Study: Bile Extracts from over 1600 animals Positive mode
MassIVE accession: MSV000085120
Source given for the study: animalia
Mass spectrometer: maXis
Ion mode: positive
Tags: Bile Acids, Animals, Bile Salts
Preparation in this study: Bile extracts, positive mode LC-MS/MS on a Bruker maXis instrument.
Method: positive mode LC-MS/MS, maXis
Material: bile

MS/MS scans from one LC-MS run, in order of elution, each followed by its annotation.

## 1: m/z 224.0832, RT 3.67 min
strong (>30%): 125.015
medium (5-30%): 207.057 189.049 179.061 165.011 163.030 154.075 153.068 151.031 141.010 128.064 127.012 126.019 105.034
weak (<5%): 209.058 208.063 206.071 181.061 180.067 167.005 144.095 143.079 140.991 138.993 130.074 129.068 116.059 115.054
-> Composition C12H15ClNO+; not identified further. Likely class: Benzene and substituted derivatives.
Peak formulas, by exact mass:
- 105.034: C7H5O+
- 125.015: C7H6Cl+
- 129.068: C10H9+
- 141.010: C7H6ClO+
- 151.031: C9H8Cl+
- 163.030: C10H8Cl+
- 165.011: C9H6ClO+
- 179.061: C11H12Cl+
- 207.057: C12H12ClO+

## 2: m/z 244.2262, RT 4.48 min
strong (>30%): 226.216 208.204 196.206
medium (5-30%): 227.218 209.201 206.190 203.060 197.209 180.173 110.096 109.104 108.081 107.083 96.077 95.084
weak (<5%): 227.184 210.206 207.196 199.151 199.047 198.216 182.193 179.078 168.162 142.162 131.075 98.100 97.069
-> Ion C14H30NO2+, likely [M+H]+ of C14H29NO2; structure open.
Peak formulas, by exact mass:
- 95.084: C7H11+
- 108.081: C7H10N+
- 110.096: C7H12N+
- 180.173: C12H22N+
- 196.206: C13H26N+
- 208.204: C14H26N+
- 226.216: C14H28NO+

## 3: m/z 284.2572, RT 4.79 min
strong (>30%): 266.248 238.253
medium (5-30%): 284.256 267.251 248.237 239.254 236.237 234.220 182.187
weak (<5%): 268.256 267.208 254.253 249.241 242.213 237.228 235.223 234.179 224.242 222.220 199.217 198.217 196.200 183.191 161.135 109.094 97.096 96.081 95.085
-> Composition C17H34NO2+; not identified further.
Peak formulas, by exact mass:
- 234.220: C16H28N+
- 236.237: C16H30N+
- 238.253: C16H32N+
- 248.237: C17H30N+
- 266.248: C17H32NO+
- 284.256: C17H34NO2+ (precursor)

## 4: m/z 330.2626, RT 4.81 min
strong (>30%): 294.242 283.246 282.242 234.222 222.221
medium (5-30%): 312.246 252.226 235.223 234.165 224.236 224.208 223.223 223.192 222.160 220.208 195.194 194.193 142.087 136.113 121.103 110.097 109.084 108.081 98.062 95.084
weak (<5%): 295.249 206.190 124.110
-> Composition C18H36NO4+; not identified further.
Peak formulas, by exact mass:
- 108.081: C7H10N+
- 110.097: C7H12N+
- 124.110: C8H14N+
- 136.113: C9H14N+
- 142.087: C7H12NO2+
- 222.221: C15H28N+
- 224.236: C15H30N+
- 234.222: C16H28N+
- 282.242: C17H32NO2+
- 294.242: C18H32NO2+

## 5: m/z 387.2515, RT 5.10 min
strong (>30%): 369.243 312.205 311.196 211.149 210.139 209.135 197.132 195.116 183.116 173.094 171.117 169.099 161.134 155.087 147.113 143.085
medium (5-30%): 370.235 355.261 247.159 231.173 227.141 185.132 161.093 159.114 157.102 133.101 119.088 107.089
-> Composition C24H35O4+; not identified further.
Peak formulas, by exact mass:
- 133.101: C10H13+
- 143.085: C11H11+
- 157.102: C12H13+
- 169.099: C13H13+
- 171.117: C13H15+
- 183.116: C14H15+
- 185.132: C14H17+
- 195.116: C15H15+
- 197.132: C15H17+
- 211.149: C16H19+
- 227.141: C16H19O+
- 231.173: C16H23O+
- 369.243: C24H33O3+

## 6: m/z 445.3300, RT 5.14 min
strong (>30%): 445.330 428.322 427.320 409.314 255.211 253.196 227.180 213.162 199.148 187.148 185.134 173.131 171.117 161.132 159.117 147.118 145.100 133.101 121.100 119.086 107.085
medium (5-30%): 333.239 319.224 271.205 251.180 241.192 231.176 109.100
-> Composition C28H45O4+; not identified further. Likely class: Steroids and steroid derivatives.
Peak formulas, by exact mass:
- 107.085: C8H11+
- 109.100: C8H13+
- 119.086: C9H11+
- 121.100: C9H13+
- 133.101: C10H13+
- 145.100: C11H13+
- 147.118: C11H15+
- 159.117: C12H15+
- 161.132: C12H17+
- 171.117: C13H15+
- 173.131: C13H17+
- 185.134: C14H17+
- 187.148: C14H19+
- 199.148: C15H19+
- 213.162: C16H21+
- 227.180: C17H23+
- 241.192: C18H25+
- 253.196: C19H25+
- 255.211: C19H27+
- 271.205: C19H27O+
- 319.224: C20H31O3+
- 333.239: C21H33O3+
- 427.320: C28H43O3+
- 445.330: C28H45O4+ (precursor)

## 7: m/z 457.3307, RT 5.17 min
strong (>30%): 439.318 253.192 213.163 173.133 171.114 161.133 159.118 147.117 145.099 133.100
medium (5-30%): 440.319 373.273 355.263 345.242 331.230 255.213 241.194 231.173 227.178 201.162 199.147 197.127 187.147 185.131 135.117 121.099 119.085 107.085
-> Composition C29H45O4+; not identified further. Likely class: Steroids and steroid derivatives.
Peak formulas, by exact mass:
- 107.085: C8H11+
- 119.085: C9H11+
- 133.100: C10H13+
- 135.117: C10H15+
- 147.117: C11H15+
- 161.133: C12H17+
- 173.133: C13H17+
- 185.131: C14H17+
- 187.147: C14H19+
- 199.147: C15H19+
- 201.162: C15H21+
- 213.163: C16H21+
- 227.178: C17H23+
- 231.173: C16H23O+
- 241.194: C18H25+
- 253.192: C19H25+
- 345.242: C22H33O3+
- 355.263: C24H35O2+
- 373.273: C24H37O3+
- 439.318: C29H43O3+

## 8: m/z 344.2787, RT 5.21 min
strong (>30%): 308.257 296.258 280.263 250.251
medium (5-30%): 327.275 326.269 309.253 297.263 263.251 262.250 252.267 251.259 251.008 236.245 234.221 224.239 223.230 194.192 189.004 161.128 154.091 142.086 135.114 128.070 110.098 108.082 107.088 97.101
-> Composition C19H38NO4+; not identified further.
Peak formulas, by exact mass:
- 97.101: C7H13+
- 128.070: C6H10NO2+
- 142.086: C7H12NO2+
- 224.239: C15H30N+
- 234.221: C16H28N+
- 250.251: C17H32N+
- 252.267: C17H34N+
- 280.263: C18H34NO+
- 296.258: C18H34NO2+
- 308.257: C19H34NO2+
- 326.269: C19H36NO3+

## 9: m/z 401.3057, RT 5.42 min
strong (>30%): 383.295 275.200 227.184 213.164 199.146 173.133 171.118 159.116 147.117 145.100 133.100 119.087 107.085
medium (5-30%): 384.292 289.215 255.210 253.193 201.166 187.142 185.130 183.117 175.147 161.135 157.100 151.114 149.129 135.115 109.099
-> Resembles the [M+H-2H2O]+ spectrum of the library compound (CC(CCCO)C1CCC2C3C(O)CC4CC(O)CCC4(C)C3CC(O)C12C, m/z 359.2945); the precursor differs by +C2H2O. That gives C26H41O3+. The scaffold is a hypothesis.
Peak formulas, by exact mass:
- 107.085: C8H11+
- 133.100: C10H13+
- 145.100: C11H13+
- 147.117: C11H15+
- 157.100: C12H13+
- 159.116: C12H15+
- 171.118: C13H15+
- 173.133: C13H17+
- 175.147: C13H19+
- 199.146: C15H19+
- 213.164: C16H21+
- 253.193: C19H25+
- 255.210: C19H27+
- 275.200: C18H27O2+
- 289.215: C19H29O2+
- 383.295: C26H39O2+

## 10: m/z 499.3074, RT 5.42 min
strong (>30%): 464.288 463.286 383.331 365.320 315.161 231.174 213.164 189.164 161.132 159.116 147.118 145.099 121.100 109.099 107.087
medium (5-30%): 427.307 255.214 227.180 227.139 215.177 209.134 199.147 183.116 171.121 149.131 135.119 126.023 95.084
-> Composition C27H47O6S+; not identified further.
Peak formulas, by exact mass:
- 95.084: C7H11+
- 107.087: C8H11+
- 121.100: C9H13+
- 147.118: C11H15+
- 149.131: C11H17+
- 159.116: C12H15+
- 161.132: C12H17+
- 171.121: C10H19S+
- 183.116: C14H15+
- 189.164: C14H21+
- 199.147: C15H19+
- 209.134: C13H21S+
- 213.164: C16H21+
- 231.174: C16H23O+
- 255.214: C16H31S+
- 315.161: C16H27O4S+
- 365.320: C24H45S+
- 383.331: C24H47OS+
- 427.307: C24H43O6+
- 463.286: C27H43O4S+

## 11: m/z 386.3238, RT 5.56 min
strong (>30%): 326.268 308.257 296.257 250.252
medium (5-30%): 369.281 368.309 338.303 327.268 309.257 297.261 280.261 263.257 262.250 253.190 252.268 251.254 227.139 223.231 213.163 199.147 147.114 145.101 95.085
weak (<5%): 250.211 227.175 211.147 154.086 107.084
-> Ion formula probably C22H44NO4+.
Peak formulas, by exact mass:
- 95.085: C7H11+
- 107.084: C8H11+
- 145.101: C11H13+
- 154.086: C8H12NO2+
- 199.147: C15H19+
- 211.147: C16H19+
- 250.252: C17H32N+
- 252.268: C17H34N+
- 280.261: C18H34NO+
- 296.257: C18H34NO2+
- 308.257: C19H34NO2+
- 326.268: C19H36NO3+
- 338.303: C21H40NO2+

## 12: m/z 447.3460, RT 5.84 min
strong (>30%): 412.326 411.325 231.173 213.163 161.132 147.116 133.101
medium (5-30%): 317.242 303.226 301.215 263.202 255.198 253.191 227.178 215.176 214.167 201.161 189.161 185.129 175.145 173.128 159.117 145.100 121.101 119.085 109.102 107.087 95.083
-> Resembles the [M+H-H2O]+ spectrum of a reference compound (CC(CCCO)C1CCC2C3C(O)CC4CC(O)CCC4(C)C3CC(O)C12C, m/z 377.3050); the precursor differs by +C4H6O. Ion formula C28H47O4+. The scaffold is a hypothesis.
Peak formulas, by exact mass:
- 107.087: C8H11+
- 109.102: C8H13+
- 119.085: C9H11+
- 121.101: C9H13+
- 133.101: C10H13+
- 145.100: C11H13+
- 147.116: C11H15+
- 159.117: C12H15+
- 161.132: C12H17+
- 213.163: C16H21+
- 227.178: C17H23+
- 231.173: C16H23O+
- 263.202: C17H27O2+
- 301.215: C20H29O2+
- 411.325: C28H43O2+

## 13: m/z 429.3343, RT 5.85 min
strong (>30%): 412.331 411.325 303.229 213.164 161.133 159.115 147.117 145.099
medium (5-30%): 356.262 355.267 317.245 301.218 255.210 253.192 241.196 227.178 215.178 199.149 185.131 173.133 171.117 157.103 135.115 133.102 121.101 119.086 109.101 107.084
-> Composition C28H45O3+; not identified further.
Peak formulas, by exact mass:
- 107.084: C8H11+
- 109.101: C8H13+
- 119.086: C9H11+
- 121.101: C9H13+
- 133.102: C10H13+
- 147.117: C11H15+
- 159.115: C12H15+
- 161.133: C12H17+
- 171.117: C13H15+
- 173.133: C13H17+
- 185.131: C14H17+
- 199.149: C15H19+
- 213.164: C16H21+
- 215.178: C16H23+
- 227.178: C17H23+
- 241.196: C18H25+
- 253.192: C19H25+
- 255.210: C19H27+
- 301.218: C20H29O2+
- 303.229: C20H31O2+
- 317.245: C21H33O2+
- 411.325: C28H43O2+

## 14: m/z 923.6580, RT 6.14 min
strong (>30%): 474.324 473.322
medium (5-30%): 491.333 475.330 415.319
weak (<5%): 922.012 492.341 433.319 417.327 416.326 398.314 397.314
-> Composition C54H92NaO10+; not identified further. Likely class: Steroids and steroid derivatives.

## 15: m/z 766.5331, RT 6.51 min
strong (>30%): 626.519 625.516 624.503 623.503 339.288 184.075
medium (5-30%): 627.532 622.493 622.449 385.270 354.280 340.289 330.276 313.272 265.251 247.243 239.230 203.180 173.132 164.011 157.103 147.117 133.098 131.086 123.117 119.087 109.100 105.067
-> Composition C43H77NO8P+; not identified further. Likely class: Glycerophospholipids.
Peak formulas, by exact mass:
- 109.100: C8H13+
- 119.087: C9H11+
- 123.117: C9H15+
- 131.086: C10H11+
- 147.117: C11H15+
- 164.011: C4H7NO4P+
- 173.132: C13H17+
- 184.075: C12H10NO+
- 203.180: C15H23+
- 247.243: C18H31+
- 265.251: C18H33O+
- 313.272: C19H37O3+
- 339.288: C21H39O3+
- 354.280: C24H36NO+
- 622.493: C37H69NO4P+
- 627.532: C41H71O4+

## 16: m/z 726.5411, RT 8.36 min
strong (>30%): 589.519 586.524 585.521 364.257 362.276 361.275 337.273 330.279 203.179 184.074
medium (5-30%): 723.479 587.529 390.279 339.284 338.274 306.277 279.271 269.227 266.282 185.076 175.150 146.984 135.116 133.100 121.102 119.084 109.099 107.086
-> Composition C41H77NO7P+; not identified further. Likely class: Glycerophospholipids.
Peak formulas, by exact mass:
- 107.086: C8H11+
- 121.102: C9H13+
- 133.100: C10H13+
- 135.116: C10H15+
- 146.984: C4H4O4P+
- 184.074: C5H15NO4P+
- 203.179: C15H23+
- 266.282: C18H36N+
- 269.227: C20H29+
- 306.277: C20H36NO+
- 330.279: C22H36NO+
- 337.273: C21H37O3+
- 361.275: C23H37O3+
- 585.521: C39H69O3+
- 589.519: C38H69O4+

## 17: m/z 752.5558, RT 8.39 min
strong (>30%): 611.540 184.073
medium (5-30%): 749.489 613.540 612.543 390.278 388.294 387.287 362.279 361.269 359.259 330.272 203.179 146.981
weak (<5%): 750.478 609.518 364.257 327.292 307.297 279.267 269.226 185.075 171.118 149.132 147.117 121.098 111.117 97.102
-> Composition C43H79NO7P+; not identified further. Likely class: Glycerophospholipids.
Peak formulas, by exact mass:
- 111.117: C8H15+
- 184.073: C5H15NO4P+
- 203.179: C15H23+
- 269.226: C20H29+
- 279.267: C19H35O+
- 307.297: C21H39O+
- 359.259: C23H35O3+
- 362.279: C19H41NO3P+
- 387.287: C25H39O3+
- 388.294: C21H43NO3P+
- 611.540: C41H71O3+

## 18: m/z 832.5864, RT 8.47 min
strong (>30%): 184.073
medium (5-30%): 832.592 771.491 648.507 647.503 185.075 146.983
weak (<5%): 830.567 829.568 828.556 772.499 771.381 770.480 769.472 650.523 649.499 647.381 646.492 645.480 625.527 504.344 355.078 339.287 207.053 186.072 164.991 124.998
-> [M+H]+ of PC 40:7, C48H82NO8P.
Peak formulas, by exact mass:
- 146.983: C4H4O4P+
- 184.073: C5H15NO4P+
- 832.592: C48H83NO8P+ (precursor)

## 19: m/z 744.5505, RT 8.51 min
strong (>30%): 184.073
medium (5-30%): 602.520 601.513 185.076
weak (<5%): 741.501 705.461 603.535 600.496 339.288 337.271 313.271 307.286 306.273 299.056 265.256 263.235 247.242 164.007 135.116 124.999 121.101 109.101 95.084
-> Composition C41H79NO8P+; not identified further. Likely class: Glycerophospholipids.
Peak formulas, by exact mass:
- 184.073: C5H15NO4P+

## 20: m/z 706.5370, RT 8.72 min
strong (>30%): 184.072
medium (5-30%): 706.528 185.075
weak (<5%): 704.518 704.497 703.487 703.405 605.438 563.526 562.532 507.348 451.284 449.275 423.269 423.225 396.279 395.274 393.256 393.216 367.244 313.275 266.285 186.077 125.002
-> Fragments are those of a phosphatidylcholine. Mass fits PC 30:0, C38H76NO8P, as [M+H]+.
Peak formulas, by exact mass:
- 184.072: C5H15NO4P+

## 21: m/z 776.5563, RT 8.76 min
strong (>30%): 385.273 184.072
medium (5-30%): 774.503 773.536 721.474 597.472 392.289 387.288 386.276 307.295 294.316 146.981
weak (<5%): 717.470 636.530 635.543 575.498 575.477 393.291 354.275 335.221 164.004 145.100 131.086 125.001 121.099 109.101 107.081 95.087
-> Composition C45H79NO7P+; not identified further. Likely class: Glycerophospholipids.
Peak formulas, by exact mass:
- 184.072: C5H15NO4P+
- 294.316: C20H40N+
- 387.288: C25H39O3+
- 392.289: C20H43NO4P+

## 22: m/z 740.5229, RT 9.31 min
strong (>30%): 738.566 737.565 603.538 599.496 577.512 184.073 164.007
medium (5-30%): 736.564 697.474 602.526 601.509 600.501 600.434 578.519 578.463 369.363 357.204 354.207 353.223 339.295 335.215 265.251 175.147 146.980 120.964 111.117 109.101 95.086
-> Composition C39H76NNaO8P+; not identified further. Likely class: Glycerophospholipids. This ion alone may not settle the call.
Peak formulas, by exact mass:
- 95.086: C7H11+
- 109.101: C8H13+
- 111.117: C8H15+
- 146.980: C2H5NaO4P+
- 164.007: C2H8NNaO4P+
- 354.207: C22H28NO3+
- 599.496: C37H68NaO4+
- 602.526: C35H73NO4P+
- 697.474: C37H71NaO8P+

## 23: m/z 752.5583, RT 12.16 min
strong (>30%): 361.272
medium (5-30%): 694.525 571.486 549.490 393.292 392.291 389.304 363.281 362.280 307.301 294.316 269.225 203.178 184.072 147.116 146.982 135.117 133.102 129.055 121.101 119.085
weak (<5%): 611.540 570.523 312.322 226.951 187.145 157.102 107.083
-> Composition C43H79NO7P+; not identified further. Likely class: Glycerophospholipids.
Peak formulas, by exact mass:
- 119.085: C9H11+
- 121.101: C9H13+
- 129.055: C6H9O3+
- 135.117: C10H15+
- 147.116: C11H15+
- 157.102: C12H13+
- 184.072: C5H15NO4P+
- 203.178: C15H23+
- 269.225: C20H29+
- 294.316: C20H40N+
- 307.301: C21H39O+
- 361.272: C23H37O3+
- 362.280: C19H41NO3P+
- 389.304: C25H41O3+
- 570.523: C38H68NO2+
- 611.540: C41H71O3+
